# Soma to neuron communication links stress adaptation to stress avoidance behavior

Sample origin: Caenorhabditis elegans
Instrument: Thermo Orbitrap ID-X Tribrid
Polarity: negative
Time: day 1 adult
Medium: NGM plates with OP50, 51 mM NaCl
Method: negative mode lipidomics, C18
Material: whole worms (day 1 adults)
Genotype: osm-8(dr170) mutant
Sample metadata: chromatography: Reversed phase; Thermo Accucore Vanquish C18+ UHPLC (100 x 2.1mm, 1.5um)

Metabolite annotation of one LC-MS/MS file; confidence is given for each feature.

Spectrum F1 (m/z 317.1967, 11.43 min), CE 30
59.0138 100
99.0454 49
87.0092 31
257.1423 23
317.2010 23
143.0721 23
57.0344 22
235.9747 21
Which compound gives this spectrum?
The ion is C16H29O6-. Estimated probability 0.98.
Peak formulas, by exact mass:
  143.0721 C7H11O3- (C9H18O3 lost)
  99.0454 C5H7O2-
  87.0092 C3H3O3-
  59.0138 C2H3O2-
  57.0344 C3H5O-

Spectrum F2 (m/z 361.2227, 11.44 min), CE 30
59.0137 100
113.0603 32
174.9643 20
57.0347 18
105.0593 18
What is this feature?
The ion is C18H33O7-. Estimated probability 0.98.
Peak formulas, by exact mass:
  113.0603 C6H9O2-
  59.0137 C2H3O2-
  57.0347 C3H5O-

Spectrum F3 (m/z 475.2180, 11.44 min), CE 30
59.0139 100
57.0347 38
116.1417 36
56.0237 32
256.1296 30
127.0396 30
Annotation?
The ion is C22H35O11-. This ion alone may not settle the call. Estimated probability 0.93.
Peak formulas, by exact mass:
  127.0396 C6H7O3-
  59.0139 C2H3O2-
  57.0347 C3H5O-

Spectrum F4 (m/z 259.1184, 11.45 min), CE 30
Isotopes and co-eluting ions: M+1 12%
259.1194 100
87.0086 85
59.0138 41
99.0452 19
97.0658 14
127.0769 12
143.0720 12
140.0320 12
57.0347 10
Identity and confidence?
The ion is C12H19O6-. Estimated probability 1.00.
Peak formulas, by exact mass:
  259.1194 C12H19O6- (precursor)
  143.0720 C7H11O3- (C5H8O3 lost)
  127.0769 C7H11O2- (C5H8O4 lost)
  99.0452 C5H7O2- (C7H12O4 lost)
  97.0658 C6H9O- (C6H10O5 lost)
  87.0086 C3H3O3- (C9H16O3 lost)
  59.0138 C2H3O2-
  57.0347 C3H5O-

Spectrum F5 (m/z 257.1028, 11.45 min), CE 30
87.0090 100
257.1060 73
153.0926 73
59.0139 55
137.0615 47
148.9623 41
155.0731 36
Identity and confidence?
The ion is C12H17O6-. Estimated probability 0.99.
Peak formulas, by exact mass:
  257.1060 C12H17O6- (precursor)
  153.0926 C9H13O2- (C3H4O4 lost)
  137.0615 C8H9O2- (C4H8O4 lost)
  87.0090 C3H3O3- (C9H14O3 lost)
  59.0139 C2H3O2- (C10H14O4 lost)

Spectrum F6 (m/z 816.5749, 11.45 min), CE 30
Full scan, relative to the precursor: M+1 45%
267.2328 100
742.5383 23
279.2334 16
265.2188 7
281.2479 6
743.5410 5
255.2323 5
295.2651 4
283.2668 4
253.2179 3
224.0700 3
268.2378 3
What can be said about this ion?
Lipid: PC 17:1_17:1 (C42H80NO8P, [M+CH3COO]-).
Peak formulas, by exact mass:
  742.5383 C41H77NO8P- (C3H6O2 lost)
  281.2479 C18H33O2-
  279.2334 C18H31O2-
  267.2328 C17H31O2-
  255.2323 C16H31O2-

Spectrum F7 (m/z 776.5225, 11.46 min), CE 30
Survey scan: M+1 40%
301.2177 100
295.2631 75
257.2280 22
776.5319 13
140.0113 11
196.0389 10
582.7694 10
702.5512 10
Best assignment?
phosphatidylethanolamine; PE 19:1_20:5; C44H76NO8P; [M-H]-.
Peak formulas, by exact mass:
  776.5319 C44H75NO8P- (precursor)
  301.2177 C20H29O2-
  257.2280 C19H29-
  196.0389 C5H11NO5P-
  140.0113 C2H7NO4P-

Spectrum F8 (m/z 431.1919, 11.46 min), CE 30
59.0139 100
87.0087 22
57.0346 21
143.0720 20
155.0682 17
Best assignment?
The ion is C20H31O10-. Estimated probability 0.93.
Peak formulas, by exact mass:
  143.0720 C7H11O3-
  87.0087 C3H3O3-
  59.0139 C2H3O2-
  57.0346 C3H5O-

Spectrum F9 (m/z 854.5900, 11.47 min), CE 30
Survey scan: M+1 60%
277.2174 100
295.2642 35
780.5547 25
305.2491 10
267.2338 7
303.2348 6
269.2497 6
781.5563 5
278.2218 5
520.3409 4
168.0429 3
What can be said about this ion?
phosphatidylcholine; PC 18:3_19:1; C45H82NO8P; [M+CH3COO]-.
Peak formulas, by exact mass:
  780.5547 C44H79NO8P- (C3H6O2 lost)
  520.3409 C26H51NO7P-
  305.2491 C20H33O2-
  295.2642 C19H35O2-
  277.2174 C18H29O2-
  267.2338 C17H31O2-

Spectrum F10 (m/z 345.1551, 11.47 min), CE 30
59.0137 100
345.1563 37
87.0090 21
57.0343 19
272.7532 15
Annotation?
The ion is C16H25O8-. Estimated probability 0.91.
Peak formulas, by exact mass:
  345.1563 C16H25O8- (precursor)
  87.0090 C3H3O3-
  59.0137 C2H3O2-
  57.0343 C3H5O-

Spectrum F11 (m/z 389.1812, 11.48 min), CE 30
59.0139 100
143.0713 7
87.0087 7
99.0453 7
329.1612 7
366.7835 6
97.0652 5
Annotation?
The ion is C18H29O9-. Estimated probability 0.98.
Peak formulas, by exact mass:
  329.1612 C16H25O7- (C2H4O2 lost)
  143.0713 C7H11O3-
  99.0453 C5H7O2-
  97.0652 C6H9O-
  87.0087 C3H3O3-
  59.0139 C2H3O2-

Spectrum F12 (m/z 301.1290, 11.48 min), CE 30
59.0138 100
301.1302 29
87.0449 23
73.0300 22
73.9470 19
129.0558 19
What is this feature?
The ion is C14H21O7-. Estimated probability 0.95.
Peak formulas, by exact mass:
  301.1302 C14H21O7- (precursor)
  129.0558 C6H9O3- (C8H12O4 lost)
  87.0449 C4H7O2-
  73.0300 C3H5O2-
  59.0138 C2H3O2-

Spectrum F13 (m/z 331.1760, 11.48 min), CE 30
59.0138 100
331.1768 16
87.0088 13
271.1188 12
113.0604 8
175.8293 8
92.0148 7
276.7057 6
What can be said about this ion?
The ion is C16H27O7-. Estimated probability 0.98.
Peak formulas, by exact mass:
  331.1768 C16H27O7- (precursor)
  271.1188 C13H19O6- (C3H8O lost)
  113.0604 C6H9O2-
  87.0088 C3H3O3-
  59.0138 C2H3O2-

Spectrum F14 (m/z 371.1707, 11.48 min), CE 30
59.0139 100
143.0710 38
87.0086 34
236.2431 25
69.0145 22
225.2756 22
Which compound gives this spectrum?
The ion is C18H27O8-. Estimated probability 0.98.
Peak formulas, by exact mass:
  143.0710 C7H11O3-
  87.0086 C3H3O3-
  59.0139 C2H3O2-

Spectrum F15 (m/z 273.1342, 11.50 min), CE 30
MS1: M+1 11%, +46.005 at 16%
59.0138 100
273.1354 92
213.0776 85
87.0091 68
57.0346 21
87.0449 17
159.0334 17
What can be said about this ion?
The ion is C13H21O6-. Estimated probability 1.00.
Peak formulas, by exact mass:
  273.1354 C13H21O6- (precursor)
  213.0776 C10H13O5- (C3H8O lost)
  87.0449 C4H7O2- (C9H14O4 lost)
  87.0091 C3H3O3- (C10H18O3 lost)
  59.0138 C2H3O2-
  57.0346 C3H5O-

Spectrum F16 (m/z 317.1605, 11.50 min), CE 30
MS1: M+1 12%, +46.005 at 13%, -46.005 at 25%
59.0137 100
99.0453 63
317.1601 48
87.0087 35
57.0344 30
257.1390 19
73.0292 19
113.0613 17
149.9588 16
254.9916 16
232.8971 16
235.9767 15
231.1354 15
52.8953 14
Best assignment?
The ion is C15H25O7-. Estimated probability 0.92.
Peak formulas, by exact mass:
  317.1601 C15H25O7- (precursor)
  257.1390 C13H21O5- (C2H4O2 lost)
  113.0613 C6H9O2-
  99.0453 C5H7O2-
  87.0087 C3H3O3-
  73.0292 C3H5O2-
  59.0137 C2H3O2-
  57.0344 C3H5O-

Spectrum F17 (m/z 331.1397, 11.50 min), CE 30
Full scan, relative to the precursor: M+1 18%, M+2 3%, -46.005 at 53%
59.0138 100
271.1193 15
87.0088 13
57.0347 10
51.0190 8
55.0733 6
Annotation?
The ion is C15H23O8-. Estimated probability 0.99.
Peak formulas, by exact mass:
  271.1193 C13H19O6- (C2H4O2 lost)
  87.0088 C3H3O3-
  59.0138 C2H3O2-
  57.0347 C3H5O-

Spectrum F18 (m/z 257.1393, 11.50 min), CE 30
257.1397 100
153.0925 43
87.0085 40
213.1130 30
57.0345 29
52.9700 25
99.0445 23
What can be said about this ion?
The ion is C13H21O5-. Estimated probability 0.97.
Peak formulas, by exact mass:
  257.1397 C13H21O5- (precursor)
  213.1130 C11H17O4- (C2H4O lost)
  153.0925 C9H13O2- (C4H8O3 lost)
  99.0445 C5H7O2- (C8H14O3 lost)
  87.0085 C3H3O3- (C10H18O2 lost)
  57.0345 C3H5O-
